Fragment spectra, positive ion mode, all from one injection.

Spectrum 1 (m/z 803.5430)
86.0930 4
104.1050 4
108.9882 5 C3H2NaO3+
137.1094 5
184.0722 28 C9H12O4+•
242.1271 4
264.2643 4
266.9939 6
283.9976 15
284.0600 5
286.1107 4
301.1420 11
301.1856 4
302.1537 4
310.0151 4
319.1529 4
333.9988 5
336.2039 5
409.2491 8
413.2660 100
413.3690 5
414.2682 32
415.2709 5
415.6718 4
417.3354 7
502.4935 6
603.5342 5
801.5597 5
-> Composition C48H76NaO8+; not identified further. Estimated probability 0.97. Elutes at 10.0 min.

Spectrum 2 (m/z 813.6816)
108.0460 7
133.1007 8 C10H13+
184.0720 100 C5H15NO4P+
185.0728 13
195.0971 8
201.0954 7
243.9212 8
295.8417 6
317.2491 6 C21H33O2+
349.9026 6
367.1509 7
401.3933 9
411.4031 6
412.2583 8 C22H39NO4P+
430.2697 7 C22H41NO5P+
463.3525 8 C25H52O5P+
466.3224 7
489.3060 8 C24H46N2O6P+
490.4367 6 C28H61NO3P+
522.7162 6
527.6862 12
528.4536 7 C31H63NO3P+
540.1931 7
560.4930 11
588.4504 6
627.5333 6
673.6075 8
676.3446 6
-> sphingomyelin; SM 42:2;O2; C47H93N2O6P; [M+H]+. Elutes at 9.3 min.

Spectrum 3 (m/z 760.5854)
83.0820 7
86.0930 11
106.9476 7
117.0922 9
133.0853 8
146.9852 8 C4H4O4P+
158.9616 16
164.0791 8
184.0718 100 C5H15NO4P+
184.1153 7
216.9253 13
224.0107 8 C9H7NO4P+
226.9485 14
232.8854 8
322.9431 7
345.1118 8
353.1715 7
368.4436 7
416.7834 7
434.1257 8
452.2611 8
605.3069 8
619.5696 8 C40H75O4+
697.2233 8
697.4595 9
757.5593 8
758.5919 8
760.5747 8
-> Composition C42H83NO8P+; not identified further. Class: Glycerophospholipids. Estimated probability 0.99. Elutes at 13.2 min.

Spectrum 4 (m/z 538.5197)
86.0580 10
93.0663 10
95.0811 9
124.9972 11
147.1176 8 C11H15+
149.1207 9
157.0070 10
173.0910 8
182.0594 8
183.0424 8
216.0937 12
252.2694 15 C17H34N+
254.2422 9
256.2682 8
260.0531 9
264.2682 100 C18H34N+
265.2727 26
282.2790 16 C18H36NO+
293.2356 9
311.1819 10
316.1987 9
325.2225 10
335.3008 9
472.2307 10
490.5032 13
535.3246 18
536.3296 11
536.5608 10
-> [M+H]+ of Cer 18:1;O2/16:0, C34H67NO3 (rule-based lipid annotation). Elutes at 8.7 min.

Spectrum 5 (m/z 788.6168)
80.9414 10
124.9981 9
133.8310 8
184.0730 100 C5H15NO4P+
184.1681 15 C11H22NO+
185.0775 15
195.2110 9 C14H27+
199.1691 9 C12H23O2+
200.0987 7
279.1067 9
323.0857 8
337.2726 8 C21H37O3+
353.2982 8
420.4228 8
421.3541 8
422.1404 8
474.9859 8
479.1190 8
513.7251 8
524.1624 8
571.3763 7
603.5690 9 C40H75O3+
605.5432 26
606.5547 14 C35H77NO4P+
607.5530 13
615.5162 8
618.1426 7
788.6065 8 C44H87NO8P+ (precursor)
-> [M+H]+ of PC 36:1, C44H86NO8P (rule-based lipid annotation). Elutes at 9.3 min.

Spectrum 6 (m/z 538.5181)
80.9200 8
83.0801 8
93.0701 11 C7H9+
98.0718 11
123.1152 8
139.0739 9 C8H11O2+
169.0817 9
199.1439 9
203.1188 12
211.0708 8
233.2312 9
237.2280 8
252.2687 14 C17H34N+
264.2686 100 C18H34N+
265.2715 31
282.2784 39 C18H36NO+
284.2745 8
296.1564 9
301.1374 14
329.2244 10
375.0275 9
390.2180 11
397.3698 41 C25H49O3+
398.3712 12
399.3730 15
422.2345 8
536.5754 10
536.6281 12
-> Level 3: Cer 18:1;O2/16:0 | C34H67NO3 | [M+H]+. Elutes at 8.8 min.

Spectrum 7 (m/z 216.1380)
90.0307 8
91.0483 8
92.8985 7
93.9370 7
97.0253 6
97.0625 10
116.0512 8
118.9124 14
130.0626 26
131.0743 11
136.9279 14
141.9912 8
144.0451 14 C9H6NO+ (loss of C5H12)
144.0618 10
145.0513 12 C9H7NO+•
147.0548 8
154.0692 7
158.0601 15 C10H8NO+ (loss of C4H10)
159.0665 100 C10H9NO+•
160.0667 20
162.0533 10
169.0868 9
172.0760 23 C11H10NO+ (loss of C3H8)
173.0804 12
184.0719 17
194.9306 9
203.0621 10
216.1384 34 C14H18NO+ (precursor)
-> Ion C14H18NO+, likely [M+H]+ of C14H17NO; structure open. Class: Quinolines and derivatives. Estimated probability 0.94. Elutes at 4.5 min.
Possible structures for C14H17NO [M+H]+ (probability): Pseudane V, CCCCCc1cc(=O)c2ccccc2[nH]1 (14%); 2-isopentylquinoline-4-one, CC(C)CCc1cc(=O)c2ccccc2[nH]1 (5%); other (81%)

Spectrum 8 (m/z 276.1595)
93.0662 11
94.0641 10 C6H8N+
107.0708 10 C4H11O3+
110.0846 12
117.0684 10 C9H9+
121.0615 11
133.1007 11 C10H13+
146.0589 31 C9H8NO+
147.0662 32
149.0235 40 C8H5O3+
152.1163 11
174.0546 21 C10H8NO2+
175.0611 100 C10H9NO2+•
175.0960 11
176.0507 10
176.1088 11
178.0450 11
178.1007 11
179.1821 11
184.0737 12
188.0696 40 C11H10NO2+ (loss of C5H12O)
189.0710 16
199.1466 10 C15H19+ (loss of CH3NO3)
202.0865 26 C12H12NO2+ (loss of C4H10O)
203.0901 10
231.1321 10
274.2704 13
276.1571 14 C16H22NO3+ (precursor)
-> Ion C16H22NO3+, likely [M+H]+ of C16H21NO3; structure open. Estimated probability 0.93. Elutes at 9.8 min.

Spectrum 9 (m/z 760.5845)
111.0566 5
122.9542 5
126.9762 5
133.0824 5
142.9664 5
152.0796 5
165.1220 6
177.1179 6
177.1629 5 C13H21+
184.0728 100 C5H15NO4P+
216.1900 5
228.2101 6
251.8137 4
280.0972 5
326.2663 5 C19H36NO3+
327.1897 5
351.2090 5
378.2756 4
420.2680 5
476.3733 4
480.5211 5
591.4977 9 C37H67O5+
604.4801 5
618.5345 5
659.6227 4
742.7288 5
758.5703 11
760.5833 12 C42H83NO8P+ (precursor)
-> Level 3: PC 34:1 | C42H82NO8P | [M+H]+. Only the total of carbons and double bonds is known. Elutes at 10.4 min.

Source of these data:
Organism or sample type: Pseudomonas aeruginosa
Instrument: maXis
Study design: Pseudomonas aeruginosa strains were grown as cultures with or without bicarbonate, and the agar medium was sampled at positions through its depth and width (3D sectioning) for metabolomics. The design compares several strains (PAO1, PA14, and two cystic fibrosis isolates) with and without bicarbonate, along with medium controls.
Strain: PAO1
Treatment: bicarbonate
Project: Bicarbonate and Pseudomonas 3D
